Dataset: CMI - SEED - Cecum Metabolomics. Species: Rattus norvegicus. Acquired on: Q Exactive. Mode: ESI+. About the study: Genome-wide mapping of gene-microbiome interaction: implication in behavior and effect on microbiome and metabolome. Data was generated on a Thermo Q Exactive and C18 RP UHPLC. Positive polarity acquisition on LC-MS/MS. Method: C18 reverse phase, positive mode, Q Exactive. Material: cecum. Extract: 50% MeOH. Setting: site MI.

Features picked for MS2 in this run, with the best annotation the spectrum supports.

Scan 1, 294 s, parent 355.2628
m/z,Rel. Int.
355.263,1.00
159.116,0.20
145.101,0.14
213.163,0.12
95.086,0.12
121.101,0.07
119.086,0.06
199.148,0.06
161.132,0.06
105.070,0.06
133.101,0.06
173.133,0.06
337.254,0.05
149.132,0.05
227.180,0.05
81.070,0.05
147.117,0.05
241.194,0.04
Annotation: Ion formula C24H35O2+; adduct and structure open. (p = 1.00).
Fragment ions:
- 81.070 = C6H9+
- 95.086 = C7H11+
- 105.070 = C8H9+
- 119.086 = C9H11+
- 121.101 = C9H13+
- 133.101 = C10H13+
- 145.101 = C11H13+
- 147.117 = C11H15+
- 149.132 = C11H17+
- 159.116 = C12H15+ (C12H20O2 lost)
- 161.132 = C12H17+ (C12H18O2 lost)
- 173.133 = C13H17+ (C11H18O2 lost)
- 199.148 = C15H19+ (C9H16O2 lost)
- 213.163 = C16H21+ (C8H14O2 lost)
- 227.180 = C17H23+ (C7H12O2 lost)
- 241.194 = C18H25+ (C6H10O2 lost)
- 337.254 = C24H33O+ (H2O lost)
- 355.263 = C24H35O2+ precursor

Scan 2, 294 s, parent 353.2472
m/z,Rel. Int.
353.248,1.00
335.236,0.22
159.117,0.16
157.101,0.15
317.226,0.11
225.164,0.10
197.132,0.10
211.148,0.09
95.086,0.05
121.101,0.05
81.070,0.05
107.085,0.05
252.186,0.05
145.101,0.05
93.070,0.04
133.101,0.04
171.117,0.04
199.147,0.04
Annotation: Ion formula C24H33O2+; adduct and structure open. (p = 0.96).
Fragment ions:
- 81.070 = C6H9+
- 93.070 = C7H9+
- 95.086 = C7H11+
- 107.085 = C8H11+
- 121.101 = C9H13+
- 133.101 = C10H13+
- 145.101 = C11H13+
- 157.101 = C12H13+ (C12H20O2 lost)
- 159.117 = C12H15+ (C12H18O2 lost)
- 171.117 = C13H15+ (C11H18O2 lost)
- 197.132 = C15H17+ (C9H16O2 lost)
- 199.147 = C15H19+ (C9H14O2 lost)
- 211.148 = C16H19+ (C8H14O2 lost)
- 225.164 = C17H21+ (C7H12O2 lost)
- 252.186 = C19H24+•
- 317.226 = C24H29+ (2 H2O lost)
- 335.236 = C24H31O+ (H2O lost)
- 353.248 = C24H33O2+ precursor

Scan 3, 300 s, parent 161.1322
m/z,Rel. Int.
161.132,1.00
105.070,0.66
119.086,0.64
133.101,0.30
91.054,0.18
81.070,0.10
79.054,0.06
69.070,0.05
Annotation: Ion formula C12H17+; adduct and structure open. (p = 0.99).
Fragment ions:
- 69.070 = C5H9+ (C7H8 lost)
- 79.054 = C6H7+ (C6H10 lost)
- 81.070 = C6H9+ (C6H8 lost)
- 91.054 = C7H7+ (C5H10 lost)
- 105.070 = C8H9+ (C4H8 lost)
- 119.086 = C9H11+ (C3H6 lost)
- 133.101 = C10H13+ (C2H4 lost)
- 161.132 = C12H17+ precursor

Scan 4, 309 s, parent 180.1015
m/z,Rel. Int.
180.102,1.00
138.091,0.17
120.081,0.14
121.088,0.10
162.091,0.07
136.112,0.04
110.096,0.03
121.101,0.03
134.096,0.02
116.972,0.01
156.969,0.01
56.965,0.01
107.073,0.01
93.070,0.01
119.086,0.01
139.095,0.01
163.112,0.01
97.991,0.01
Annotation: Ion formula C10H14NO2+; adduct and structure open. (p = 0.99).
Fragment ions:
- 93.070 = C7H9+ (C3H5NO2 lost)
- 110.096 = C7H12N+ (C3H2O2 lost)
- 119.086 = C9H11+ (CH3NO2 lost)
- 120.081 = C8H10N+ (C2H4O2 lost)
- 121.088 = C8H11N+•
- 121.101 = C9H13+ (CHNO2 lost)
- 134.096 = C9H12N+ (CH2O2 lost)
- 136.112 = C9H14N+ (CO2 lost)
- 138.091 = C8H12NO+ (C2H2O lost)
- 162.091 = C10H12NO+ (H2O lost)
- 180.102 = C10H14NO2+ precursor

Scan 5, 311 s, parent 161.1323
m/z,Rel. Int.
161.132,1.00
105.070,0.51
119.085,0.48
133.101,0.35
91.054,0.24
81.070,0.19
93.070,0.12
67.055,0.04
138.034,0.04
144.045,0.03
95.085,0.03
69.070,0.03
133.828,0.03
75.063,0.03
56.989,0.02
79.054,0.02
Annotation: Ion formula C12H17+; adduct and structure open. (p = 0.99).
Fragment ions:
- 67.055 = C5H7+ (C7H10 lost)
- 69.070 = C5H9+ (C7H8 lost)
- 79.054 = C6H7+ (C6H10 lost)
- 81.070 = C6H9+ (C6H8 lost)
- 91.054 = C7H7+ (C5H10 lost)
- 93.070 = C7H9+ (C5H8 lost)
- 95.085 = C7H11+ (C5H6 lost)
- 105.070 = C8H9+ (C4H8 lost)
- 119.085 = C9H11+ (C3H6 lost)
- 133.101 = C10H13+ (C2H4 lost)
- 161.132 = C12H17+ precursor

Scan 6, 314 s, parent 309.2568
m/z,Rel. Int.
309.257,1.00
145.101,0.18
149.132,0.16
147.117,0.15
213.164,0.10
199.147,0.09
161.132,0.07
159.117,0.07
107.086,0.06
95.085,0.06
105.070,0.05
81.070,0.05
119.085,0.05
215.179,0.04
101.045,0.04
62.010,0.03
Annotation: Best ion formula, uncertain: C23H33+. (p = 0.58).
Fragment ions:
- 81.070 = C6H9+
- 95.085 = C7H11+
- 105.070 = C8H9+
- 107.086 = C8H11+
- 119.085 = C9H11+ (C14H22 lost)
- 145.101 = C11H13+ (C12H20 lost)
- 147.117 = C11H15+ (C12H18 lost)
- 149.132 = C11H17+ (C12H16 lost)
- 159.117 = C12H15+ (C11H18 lost)
- 161.132 = C12H17+ (C11H16 lost)
- 199.147 = C15H19+ (C8H14 lost)
- 213.164 = C16H21+ (C7H12 lost)
- 215.179 = C16H23+ (C7H10 lost)
- 309.257 = C23H33+ precursor

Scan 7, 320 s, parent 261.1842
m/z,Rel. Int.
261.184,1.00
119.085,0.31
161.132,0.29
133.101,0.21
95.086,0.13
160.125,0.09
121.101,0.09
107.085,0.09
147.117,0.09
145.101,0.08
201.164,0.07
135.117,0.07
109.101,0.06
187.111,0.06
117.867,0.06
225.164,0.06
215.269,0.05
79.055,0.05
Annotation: Ion formula C17H25O2+; adduct and structure open. (p = 0.99).
Fragment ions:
- 79.055 = C6H7+ (C11H18O2 lost)
- 95.086 = C7H11+ (C10H14O2 lost)
- 107.085 = C8H11+ (C9H14O2 lost)
- 109.101 = C8H13+ (C9H12O2 lost)
- 119.085 = C9H11+ (C8H14O2 lost)
- 121.101 = C9H13+ (C8H12O2 lost)
- 133.101 = C10H13+ (C7H12O2 lost)
- 135.117 = C10H15+ (C7H10O2 lost)
- 145.101 = C11H13+ (C6H12O2 lost)
- 147.117 = C11H15+ (C6H10O2 lost)
- 160.125 = C12H16+•
- 161.132 = C12H17+ (C5H8O2 lost)
- 187.111 = C13H15O+ (C4H10O lost)
- 201.164 = C15H21+ (C2H4O2 lost)
- 225.164 = C17H21+ (2 H2O lost)
- 261.184 = C17H25O2+ precursor

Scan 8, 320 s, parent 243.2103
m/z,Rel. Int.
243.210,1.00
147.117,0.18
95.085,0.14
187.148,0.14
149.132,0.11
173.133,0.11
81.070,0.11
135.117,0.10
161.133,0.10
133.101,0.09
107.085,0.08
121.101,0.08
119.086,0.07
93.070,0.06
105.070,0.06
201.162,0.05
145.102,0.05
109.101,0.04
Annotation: Ion formula C18H27+; adduct and structure open. (p = 1.00).
Fragment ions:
- 81.070 = C6H9+ (C12H18 lost)
- 93.070 = C7H9+ (C11H18 lost)
- 95.085 = C7H11+ (C11H16 lost)
- 105.070 = C8H9+ (C10H18 lost)
- 107.085 = C8H11+ (C10H16 lost)
- 109.101 = C8H13+ (C10H14 lost)
- 119.086 = C9H11+ (C9H16 lost)
- 121.101 = C9H13+ (C9H14 lost)
- 133.101 = C10H13+ (C8H14 lost)
- 135.117 = C10H15+ (C8H12 lost)
- 145.102 = C11H13+ (C7H14 lost)
- 147.117 = C11H15+ (C7H12 lost)
- 149.132 = C11H17+ (C7H10 lost)
- 161.133 = C12H17+ (C6H10 lost)
- 173.133 = C13H17+ (C5H10 lost)
- 187.148 = C14H19+ (C4H8 lost)
- 243.210 = C18H27+ precursor

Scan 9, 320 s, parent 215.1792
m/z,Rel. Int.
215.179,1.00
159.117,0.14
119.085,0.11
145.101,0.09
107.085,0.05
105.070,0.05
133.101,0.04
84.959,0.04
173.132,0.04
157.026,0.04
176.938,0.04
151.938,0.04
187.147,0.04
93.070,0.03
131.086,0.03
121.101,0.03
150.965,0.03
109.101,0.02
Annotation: Ion formula C16H23+; adduct and structure open. (p = 1.00).
Fragment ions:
- 93.070 = C7H9+ (C9H14 lost)
- 105.070 = C8H9+ (C8H14 lost)
- 107.085 = C8H11+ (C8H12 lost)
- 109.101 = C8H13+ (C8H10 lost)
- 119.085 = C9H11+ (C7H12 lost)
- 121.101 = C9H13+ (C7H10 lost)
- 131.086 = C10H11+ (C6H12 lost)
- 133.101 = C10H13+ (C6H10 lost)
- 145.101 = C11H13+ (C5H10 lost)
- 159.117 = C12H15+ (C4H8 lost)
- 173.132 = C13H17+ (C3H6 lost)
- 187.147 = C14H19+ (C2H4 lost)
- 215.179 = C16H23+ precursor

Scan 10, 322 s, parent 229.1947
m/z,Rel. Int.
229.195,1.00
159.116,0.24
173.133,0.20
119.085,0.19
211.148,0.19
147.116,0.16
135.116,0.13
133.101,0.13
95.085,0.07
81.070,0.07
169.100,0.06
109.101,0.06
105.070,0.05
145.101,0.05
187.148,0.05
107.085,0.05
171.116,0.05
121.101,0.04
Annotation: Ion formula C17H25+; adduct and structure open. (p = 0.99).
Fragment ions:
- 81.070 = C6H9+ (C11H16 lost)
- 95.085 = C7H11+ (C10H14 lost)
- 105.070 = C8H9+ (C9H16 lost)
- 107.085 = C8H11+ (C9H14 lost)
- 109.101 = C8H13+ (C9H12 lost)
- 119.085 = C9H11+ (C8H14 lost)
- 121.101 = C9H13+ (C8H12 lost)
- 133.101 = C10H13+ (C7H12 lost)
- 135.116 = C10H15+ (C7H10 lost)
- 145.101 = C11H13+ (C6H12 lost)
- 147.116 = C11H15+ (C6H10 lost)
- 159.116 = C12H15+ (C5H10 lost)
- 171.116 = C13H15+ (C4H10 lost)
- 173.133 = C13H17+ (C4H8 lost)
- 187.148 = C14H19+ (C3H6 lost)
- 229.195 = C17H25+ precursor

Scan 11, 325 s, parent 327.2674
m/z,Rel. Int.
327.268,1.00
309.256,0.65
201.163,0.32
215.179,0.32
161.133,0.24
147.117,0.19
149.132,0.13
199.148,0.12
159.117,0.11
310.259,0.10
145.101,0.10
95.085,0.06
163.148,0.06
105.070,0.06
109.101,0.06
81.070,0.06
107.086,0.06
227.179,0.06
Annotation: Ion formula C23H35O+; adduct and structure open. (p = 1.00).
Structure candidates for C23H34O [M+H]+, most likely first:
- C=C1C=CCC23CCC4C(CCC5CC(O)CCC54C)C2CCC13 0.07
- C#CC(C)C1CCC2C3CC=C4CC(O)CCC4(C)C3CCC12C 0.06
- CC1CC(O)CC2CCC3=C4CCC5CCCCC5C4=CCC3C12 0.03
- not listed 0.84
Fragment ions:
- 81.070 = C6H9+
- 95.085 = C7H11+
- 105.070 = C8H9+
- 107.086 = C8H11+
- 109.101 = C8H13+
- 145.101 = C11H13+ (C12H22O lost)
- 147.117 = C11H15+ (C12H20O lost)
- 149.132 = C11H17+ (C12H18O lost)
- 159.117 = C12H15+ (C11H20O lost)
- 161.133 = C12H17+ (C11H18O lost)
- 163.148 = C12H19+ (C11H16O lost)
- 199.148 = C15H19+ (C8H16O lost)
- 201.163 = C15H21+ (C8H14O lost)
- 215.179 = C16H23+ (C7H12O lost)
- 227.179 = C17H23+ (C6H12O lost)
- 309.256 = C23H33+ (H2O lost)
- 327.268 = C23H35O+ precursor

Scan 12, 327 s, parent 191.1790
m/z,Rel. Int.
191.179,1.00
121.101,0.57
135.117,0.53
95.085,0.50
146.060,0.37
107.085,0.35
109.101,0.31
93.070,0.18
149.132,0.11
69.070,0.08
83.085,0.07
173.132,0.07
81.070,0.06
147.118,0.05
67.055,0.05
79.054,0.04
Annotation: Ion formula C14H23+; adduct and structure open. (p = 1.00).
Fragment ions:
- 67.055 = C5H7+ (C9H16 lost)
- 69.070 = C5H9+ (C9H14 lost)
- 79.054 = C6H7+ (C8H16 lost)
- 81.070 = C6H9+ (C8H14 lost)
- 83.085 = C6H11+ (C8H12 lost)
- 93.070 = C7H9+ (C7H14 lost)
- 95.085 = C7H11+ (C7H12 lost)
- 107.085 = C8H11+ (C6H12 lost)
- 109.101 = C8H13+ (C6H10 lost)
- 121.101 = C9H13+ (C5H10 lost)
- 135.117 = C10H15+ (C4H8 lost)
- 149.132 = C11H17+ (C3H6 lost)
- 191.179 = C14H23+ precursor

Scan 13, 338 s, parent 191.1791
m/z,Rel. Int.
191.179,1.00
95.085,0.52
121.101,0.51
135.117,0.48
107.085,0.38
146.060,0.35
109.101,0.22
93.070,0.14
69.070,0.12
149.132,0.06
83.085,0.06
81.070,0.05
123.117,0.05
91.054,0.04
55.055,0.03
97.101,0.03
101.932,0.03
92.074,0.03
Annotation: Ion formula C14H23+; adduct and structure open. (p = 1.00).
Fragment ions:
- 55.055 = C4H7+ (C10H16 lost)
- 69.070 = C5H9+ (C9H14 lost)
- 81.070 = C6H9+ (C8H14 lost)
- 83.085 = C6H11+ (C8H12 lost)
- 91.054 = C7H7+ (C7H16 lost)
- 93.070 = C7H9+ (C7H14 lost)
- 95.085 = C7H11+ (C7H12 lost)
- 97.101 = C7H13+ (C7H10 lost)
- 107.085 = C8H11+ (C6H12 lost)
- 109.101 = C8H13+ (C6H10 lost)
- 121.101 = C9H13+ (C5H10 lost)
- 123.117 = C9H15+ (C5H8 lost)
- 135.117 = C10H15+ (C4H8 lost)
- 149.132 = C11H17+ (C3H6 lost)
- 191.179 = C14H23+ precursor

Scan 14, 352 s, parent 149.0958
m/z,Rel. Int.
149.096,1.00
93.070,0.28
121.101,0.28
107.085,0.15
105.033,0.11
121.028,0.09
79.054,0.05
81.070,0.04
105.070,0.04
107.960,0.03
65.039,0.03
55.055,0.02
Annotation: Ion formula C10H13O+; adduct and structure open. (p = 1.00).
Fragment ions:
- 55.055 = C4H7+ (C6H6O lost)
- 65.039 = C5H5+ (C5H8O lost)
- 79.054 = C6H7+ (C4H6O lost)
- 81.070 = C6H9+ (C4H4O lost)
- 93.070 = C7H9+ (C3H4O lost)
- 105.033 = C7H5O+ (C3H8 lost)
- 105.070 = C8H9+ (C2H4O lost)
- 107.085 = C8H11+ (C2H2O lost)
- 121.101 = C9H13+ (CO lost)
- 149.096 = C10H13O+ precursor

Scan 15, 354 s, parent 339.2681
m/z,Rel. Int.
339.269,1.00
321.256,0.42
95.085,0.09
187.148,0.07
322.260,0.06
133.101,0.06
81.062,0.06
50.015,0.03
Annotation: Ion formula C24H35O+; adduct and structure open. (p = 0.98).
Fragment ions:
- 95.085 = C7H11+
- 133.101 = C10H13+
- 187.148 = C14H19+ (C10H16O lost)
- 321.256 = C24H33+ (H2O lost)
- 339.269 = C24H35O+ precursor

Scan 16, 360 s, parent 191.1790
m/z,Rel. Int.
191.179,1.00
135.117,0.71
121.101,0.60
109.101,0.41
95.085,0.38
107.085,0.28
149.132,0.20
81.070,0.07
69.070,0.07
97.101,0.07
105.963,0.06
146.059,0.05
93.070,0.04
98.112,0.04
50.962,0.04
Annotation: Ion formula C14H23+; adduct and structure open. (p = 1.00).
Fragment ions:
- 69.070 = C5H9+ (C9H14 lost)
- 81.070 = C6H9+ (C8H14 lost)
- 93.070 = C7H9+ (C7H14 lost)
- 95.085 = C7H11+ (C7H12 lost)
- 97.101 = C7H13+ (C7H10 lost)
- 107.085 = C8H11+ (C6H12 lost)
- 109.101 = C8H13+ (C6H10 lost)
- 121.101 = C9H13+ (C5H10 lost)
- 135.117 = C10H15+ (C4H8 lost)
- 149.132 = C11H17+ (C3H6 lost)
- 191.179 = C14H23+ precursor

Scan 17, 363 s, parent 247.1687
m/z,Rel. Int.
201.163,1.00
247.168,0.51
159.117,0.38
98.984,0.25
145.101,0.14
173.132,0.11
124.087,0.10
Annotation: Ion formula C16H23O2+; adduct and structure open. (p = 1.00).
Structure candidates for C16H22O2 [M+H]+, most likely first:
- C=C1CCCC2(C)CC3OC(=O)C4(CC4)C3CC12 0.15
- CC1=C2C3OC(=O)C(C)(C)C3CCC2(C)C=CC1 0.03
- not listed 0.82
Fragment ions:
- 145.101 = C11H13+ (C5H10O2 lost)
- 159.117 = C12H15+ (C4H8O2 lost)
- 173.132 = C13H17+ (C3H6O2 lost)
- 201.163 = C15H21+ (CH2O2 lost)
- 247.168 = C16H23O2+ precursor

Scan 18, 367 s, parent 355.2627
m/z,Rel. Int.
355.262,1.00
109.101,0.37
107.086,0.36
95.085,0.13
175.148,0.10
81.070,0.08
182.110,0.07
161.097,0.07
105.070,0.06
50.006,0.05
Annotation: Ion formula C24H35O2+; adduct and structure open. (p = 1.00).
Fragment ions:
- 81.070 = C6H9+
- 95.085 = C7H11+
- 105.070 = C8H9+
- 107.086 = C8H11+
- 109.101 = C8H13+
- 175.148 = C13H19+ (C11H16O2 lost)
- 355.262 = C24H35O2+ precursor

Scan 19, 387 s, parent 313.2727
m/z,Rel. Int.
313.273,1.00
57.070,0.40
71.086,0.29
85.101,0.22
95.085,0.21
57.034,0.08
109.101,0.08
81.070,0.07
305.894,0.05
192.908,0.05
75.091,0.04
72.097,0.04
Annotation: Ion formula C19H37O3+; adduct and structure open. (p = 1.00).
Fragment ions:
- 57.034 = C3H5O+
- 57.070 = C4H9+
- 71.086 = C5H11+
- 81.070 = C6H9+
- 85.101 = C6H13+
- 95.085 = C7H11+
- 109.101 = C8H13+
- 313.273 = C19H37O3+ precursor

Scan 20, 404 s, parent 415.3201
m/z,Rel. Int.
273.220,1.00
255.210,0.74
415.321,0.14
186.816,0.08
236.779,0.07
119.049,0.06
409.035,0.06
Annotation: Ion formula C27H43O3+; adduct and structure open. (p = 0.99).
Structure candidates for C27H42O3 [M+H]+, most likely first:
- CC1=COC2(CC1)OC1CC3C4CCC5CC(O)CCC5(C)C4CCC3(C)C1C2C 0.11
- C=C1CCC2(OC1)OC1CC3C4CCC5CC(O)CCC5(C)C4CCC3(C)C1C2C 0.05
- C=C1C2C(CC3C4CCC5CCCCC5(CO)C4CCC32C)OC12CCC(C)CO2 0.05
- not listed 0.79
Fragment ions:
- 119.049 = C8H7O+
- 255.210 = C19H27+ (C8H16O3 lost)
- 273.220 = C19H29O+ (C8H14O2 lost)
- 415.321 = C27H43O3+ precursor
